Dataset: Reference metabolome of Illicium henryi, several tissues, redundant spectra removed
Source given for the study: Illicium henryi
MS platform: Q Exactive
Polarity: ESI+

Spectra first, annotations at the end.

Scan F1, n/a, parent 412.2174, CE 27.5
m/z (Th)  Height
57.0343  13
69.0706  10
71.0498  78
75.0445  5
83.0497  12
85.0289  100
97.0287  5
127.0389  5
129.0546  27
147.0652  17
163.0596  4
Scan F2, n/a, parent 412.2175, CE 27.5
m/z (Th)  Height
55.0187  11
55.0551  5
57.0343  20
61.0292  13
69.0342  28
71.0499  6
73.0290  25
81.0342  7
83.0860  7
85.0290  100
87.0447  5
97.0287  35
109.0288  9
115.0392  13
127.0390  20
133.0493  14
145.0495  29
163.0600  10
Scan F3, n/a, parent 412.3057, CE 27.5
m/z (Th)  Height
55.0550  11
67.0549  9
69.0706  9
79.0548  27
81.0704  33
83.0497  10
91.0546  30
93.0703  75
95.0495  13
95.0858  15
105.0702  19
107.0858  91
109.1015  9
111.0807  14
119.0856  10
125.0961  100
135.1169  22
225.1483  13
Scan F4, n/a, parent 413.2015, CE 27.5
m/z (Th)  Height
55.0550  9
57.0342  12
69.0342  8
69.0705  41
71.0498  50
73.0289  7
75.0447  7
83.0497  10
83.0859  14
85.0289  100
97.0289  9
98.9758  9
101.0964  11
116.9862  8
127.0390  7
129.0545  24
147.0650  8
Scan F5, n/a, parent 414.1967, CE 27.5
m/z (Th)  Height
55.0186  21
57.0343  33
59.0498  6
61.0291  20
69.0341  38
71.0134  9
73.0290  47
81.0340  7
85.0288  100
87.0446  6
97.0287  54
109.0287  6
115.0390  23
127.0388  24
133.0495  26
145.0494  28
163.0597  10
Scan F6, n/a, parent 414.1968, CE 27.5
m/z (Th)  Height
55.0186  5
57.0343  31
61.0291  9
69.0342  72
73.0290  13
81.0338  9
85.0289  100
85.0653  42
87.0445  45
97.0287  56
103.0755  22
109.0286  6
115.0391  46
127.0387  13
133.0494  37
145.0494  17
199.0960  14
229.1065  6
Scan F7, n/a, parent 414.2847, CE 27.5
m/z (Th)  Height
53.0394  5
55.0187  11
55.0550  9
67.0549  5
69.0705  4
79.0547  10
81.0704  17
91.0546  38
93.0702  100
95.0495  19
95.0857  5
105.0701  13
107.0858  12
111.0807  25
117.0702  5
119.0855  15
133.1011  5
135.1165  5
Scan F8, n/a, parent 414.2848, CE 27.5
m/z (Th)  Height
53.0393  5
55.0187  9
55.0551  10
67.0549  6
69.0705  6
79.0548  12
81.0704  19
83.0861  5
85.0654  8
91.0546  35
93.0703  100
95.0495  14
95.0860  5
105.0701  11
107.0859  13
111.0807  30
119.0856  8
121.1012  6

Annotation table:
F1 (412.2174): Likely formula C17H30O10 ([M+NH4]+, ion C17H34NO10+). Estimated probability 0.99.
Peak assignments: m/z 57.0343 C3H5O+; m/z 69.0706 C5H9+; m/z 71.0498 C4H7O+; m/z 75.0445 C3H7O2+; m/z 83.0497 C5H7O+; m/z 85.0289 C4H5O2+; m/z 97.0287 C5H5O2+; m/z 127.0389 C6H7O3+; m/z 129.0546 C6H9O3+; m/z 147.0652 C6H11O4+; m/z 163.0596 C6H11O5+
Candidates for C17H30O10 [M+NH4]+, with the chance of each: C=C(C)CCOC1OC(COC2OC(C)C(O)C(O)C2O)C(O)C(O)C1O (in silico) (0.11); C=CC(C)(C)OC1OC(COC2OC(C)C(O)C(O)C2O)C(O)C(O)C1O (0.06); C=C(C)CCOC1OC(CO)C(O)C(O)C1OC1OC(C)C(O)C(O)C1O (in silico) (0.04); other (0.79)
F2 (412.2175): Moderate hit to 3-Hexenylvicianoside, CCC=CCCOC1OC(COC2OCC(O)C(O)C2O)C(O)C(O)C1O; C17H30O10 as [M+NH4]+. The formula is firmer than the structure.
Peak assignments: m/z 55.0187 C3H3O+; m/z 55.0551 C4H7+; m/z 57.0343 C3H5O+; m/z 61.0292 C2H5O2+; m/z 69.0342 C4H5O+; m/z 71.0499 C4H7O+; m/z 73.0290 C3H5O2+; m/z 81.0342 C5H5O+; m/z 83.0860 C6H11+; m/z 85.0290 C4H5O2+; m/z 87.0447 C4H7O2+; m/z 97.0287 C5H5O2+; m/z 109.0288 C6H5O2+; m/z 115.0392 C5H7O3+; m/z 127.0390 C6H7O3+; m/z 133.0493 C5H9O4+; m/z 145.0495 C6H9O4+; m/z 163.0600 C6H11O5+
F3 (412.3057): Likely formula C23H38O5 ([M+NH4]+, ion C23H42NO5+). Estimated probability 0.95.
Peak assignments: m/z 55.0550 C4H7+; m/z 67.0549 C5H7+; m/z 69.0706 C5H9+; m/z 79.0548 C6H7+; m/z 81.0704 C6H9+; m/z 83.0497 C5H7O+; m/z 91.0546 C7H7+; m/z 93.0703 C7H9+; m/z 95.0495 C6H7O+; m/z 95.0858 C7H11+; m/z 105.0702 C8H9+; m/z 107.0858 C8H11+; m/z 109.1015 C8H13+; m/z 111.0807 C7H11O+; m/z 119.0856 C9H11+; m/z 125.0961 C8H13O+; m/z 135.1169 C10H15+; m/z 225.1483 C13H21O3+
F4 (413.2015): Likely formula C17H32O11 ([M+H]+, ion C17H33O11+).
Peak assignments: m/z 55.0550 C4H7+; m/z 57.0342 C3H5O+; m/z 69.0342 C4H5O+; m/z 69.0705 C5H9+; m/z 71.0498 C4H7O+; m/z 73.0289 C3H5O2+; m/z 75.0447 C3H7O2+; m/z 83.0497 C5H7O+; m/z 83.0859 C6H11+; m/z 85.0289 C4H5O2+; m/z 97.0289 C5H5O2+; m/z 101.0964 C6H13O+; m/z 127.0390 C6H7O3+; m/z 129.0545 C6H9O3+; m/z 147.0650 C6H11O4+
F5 (414.1967): Level 3: related to the [M+NH4]+ ion of 3-Hexenylvicianoside, CCC=CCCOC1OC(COC2OCC(O)C(O)C2O)C(O)C(O)C1O, with +O -CH2 (+1.9793 Da). Formula C16H28O11, [M+NH4]+. The formula is firmer than the structure.
Peak assignments: m/z 55.0186 C3H3O+; m/z 57.0343 C3H5O+; m/z 59.0498 C3H7O+; m/z 61.0291 C2H5O2+; m/z 69.0341 C4H5O+; m/z 71.0134 C3H3O2+; m/z 73.0290 C3H5O2+; m/z 81.0340 C5H5O+; m/z 85.0288 C4H5O2+; m/z 87.0446 C4H7O2+; m/z 97.0287 C5H5O2+; m/z 109.0287 C6H5O2+; m/z 115.0390 C5H7O3+; m/z 127.0388 C6H7O3+; m/z 133.0495 C5H9O4+; m/z 145.0494 C6H9O4+; m/z 163.0597 C6H11O5+
F6 (414.1968): Likely formula C16H28O11 ([M+NH4]+, ion C16H32NO11+).
Peak assignments: m/z 55.0186 C3H3O+; m/z 57.0343 C3H5O+; m/z 61.0291 C2H5O2+; m/z 69.0342 C4H5O+; m/z 73.0290 C3H5O2+; m/z 81.0338 C5H5O+; m/z 85.0289 C4H5O2+; m/z 85.0653 C5H9O+; m/z 87.0445 C4H7O2+; m/z 97.0287 C5H5O2+; m/z 103.0755 C5H11O2+; m/z 109.0286 C6H5O2+; m/z 115.0391 C5H7O3+; m/z 127.0387 C6H7O3+; m/z 133.0494 C5H9O4+; m/z 145.0494 C6H9O4+; m/z 199.0960 C10H15O4+
F7 (414.2847): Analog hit: Limaprost | CCCCC(C)CC(O)C=CC1C(O)CC(=O)C1CCCCC=CC(=O)O | [M+NH4]+ | delta +15.9949 | +O. So [M+NH4]+ of C22H36O6. The formula is firmer than the structure.
Peak assignments: m/z 55.0187 C3H3O+; m/z 55.0550 C4H7+; m/z 67.0549 C5H7+; m/z 69.0705 C5H9+; m/z 79.0547 C6H7+; m/z 81.0704 C6H9+; m/z 91.0546 C7H7+; m/z 93.0702 C7H9+; m/z 95.0495 C6H7O+; m/z 95.0857 C7H11+; m/z 105.0701 C8H9+; m/z 107.0858 C8H11+; m/z 111.0807 C7H11O+; m/z 117.0702 C9H9+; m/z 119.0855 C9H11+; m/z 133.1011 C10H13+
F8 (414.2848): Likely formula C22H36O6 ([M+NH4]+, ion C22H40NO6+). Estimated probability 0.96.
Peak assignments: m/z 53.0393 C4H5+; m/z 55.0187 C3H3O+; m/z 55.0551 C4H7+; m/z 67.0549 C5H7+; m/z 69.0705 C5H9+; m/z 79.0548 C6H7+; m/z 81.0704 C6H9+; m/z 83.0861 C6H11+; m/z 85.0654 C5H9O+; m/z 91.0546 C7H7+; m/z 93.0703 C7H9+; m/z 95.0495 C6H7O+; m/z 95.0860 C7H11+; m/z 105.0701 C8H9+; m/z 107.0859 C8H11+; m/z 111.0807 C7H11O+; m/z 119.0856 C9H11+; m/z 121.1012 C9H13+
